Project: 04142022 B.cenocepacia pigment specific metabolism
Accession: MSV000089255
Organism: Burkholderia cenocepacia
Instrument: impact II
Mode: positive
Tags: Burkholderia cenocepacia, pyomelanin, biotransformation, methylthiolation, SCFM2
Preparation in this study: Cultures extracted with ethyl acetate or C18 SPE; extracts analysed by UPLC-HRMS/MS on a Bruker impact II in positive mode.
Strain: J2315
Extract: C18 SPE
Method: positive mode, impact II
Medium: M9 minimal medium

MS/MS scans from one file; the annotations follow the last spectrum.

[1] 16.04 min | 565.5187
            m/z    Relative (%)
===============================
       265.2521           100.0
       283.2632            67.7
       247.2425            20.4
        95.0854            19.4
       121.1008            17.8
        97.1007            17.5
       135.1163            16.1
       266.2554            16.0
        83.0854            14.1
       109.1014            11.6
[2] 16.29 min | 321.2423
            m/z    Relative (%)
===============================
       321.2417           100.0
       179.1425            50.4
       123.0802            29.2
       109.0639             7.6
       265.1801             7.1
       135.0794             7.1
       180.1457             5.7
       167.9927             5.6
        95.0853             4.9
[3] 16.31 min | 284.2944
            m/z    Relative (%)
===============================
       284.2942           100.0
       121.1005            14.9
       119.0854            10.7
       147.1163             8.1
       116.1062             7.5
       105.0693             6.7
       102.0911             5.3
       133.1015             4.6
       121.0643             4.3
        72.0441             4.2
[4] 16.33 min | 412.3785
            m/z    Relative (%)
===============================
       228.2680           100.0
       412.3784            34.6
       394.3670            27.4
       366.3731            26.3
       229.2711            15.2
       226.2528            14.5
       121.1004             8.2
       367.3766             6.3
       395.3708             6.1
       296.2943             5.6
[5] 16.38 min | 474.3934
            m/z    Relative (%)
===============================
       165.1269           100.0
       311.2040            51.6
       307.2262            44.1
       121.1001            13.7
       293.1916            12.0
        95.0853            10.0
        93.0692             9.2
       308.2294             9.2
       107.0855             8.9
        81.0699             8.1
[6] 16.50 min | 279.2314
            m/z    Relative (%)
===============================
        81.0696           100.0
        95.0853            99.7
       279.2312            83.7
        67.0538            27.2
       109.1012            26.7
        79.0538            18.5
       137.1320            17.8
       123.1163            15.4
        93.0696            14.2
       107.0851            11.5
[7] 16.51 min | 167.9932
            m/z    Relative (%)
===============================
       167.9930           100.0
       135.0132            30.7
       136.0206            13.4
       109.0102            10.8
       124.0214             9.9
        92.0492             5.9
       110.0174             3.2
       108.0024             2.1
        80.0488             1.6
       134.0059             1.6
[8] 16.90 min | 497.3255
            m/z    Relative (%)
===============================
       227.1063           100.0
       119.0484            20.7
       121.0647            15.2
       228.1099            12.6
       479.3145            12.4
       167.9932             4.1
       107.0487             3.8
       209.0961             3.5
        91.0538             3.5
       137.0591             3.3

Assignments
1 (565.5187): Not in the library, but it fragments like DG 36:2 offset by -56.0262 = -C3H4O. Likely C36H68O4, observed as [M+H]+. The link is tentative.
2 (321.2423): The ion is C20H33O3+. Estimated probability 1.00.
3 (284.2944): C18H38NO+; most likely C18H37NO as [M+H]+. No structure assigned. Likely class: Fatty Acyls. Estimated probability 0.95.
Chance of each structure for C18H37NO [M+H]+: N,N-dimethylhexadecanamide, CCCCCCCCCCCCCCCC(=O)N(C)C: 21%; something else: 79%
4 (412.3785): Fragments: 394.3670 C25H48NO2+, 366.3731 C24H48NO+, 228.2680 C15H34N+. C25H50NO3+; most likely C25H49NO3 as [M+H]+. No structure assigned. Likely class: Fatty Acyls. Estimated probability 0.99.
Chance of each structure for C25H49NO3 [M+H]+: CCCCCCCCCCCCCCCNC(=O)CCCCCCCCC(=O)O (in silico): 20%; something else: 80%
5 (474.3934): The ion is C30H52NO3+.
Chance of each structure for C30H48O3 [M+NH4]+: Trametenolic acid, CC(C)=CCCC(C(=O)O)C1CCC2(C)C3=C(CCC12C)C1(C)CCC(O)C(C)(C)C1CC3: 8%; Pyrocincholic acid methyl ester, COC(=O)C12CCC3=C(CCC4C3(C)CCC3C(C)(C)C(O)CCC43C)C1CC(C)(C)CC2: 5%; Bryonolic acid, CC1(C(=O)O)CCC2(C)CCC3(C)C4=C(CCC3(C)C2C1)C1(C)CCC(O)C(C)(C)C1CC4: 4%; something else: 83%
6 (279.2314): The ion is C18H31O2+. Estimated probability 1.00.
7 (167.9932): C7H5NS2, seen as [M+H]+. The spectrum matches 2-Mercaptobenzothiazole, Sc1nc2ccccc2s1 (MSI level 2).
8 (497.3255): Best ion formula, uncertain: C31H45O5+.
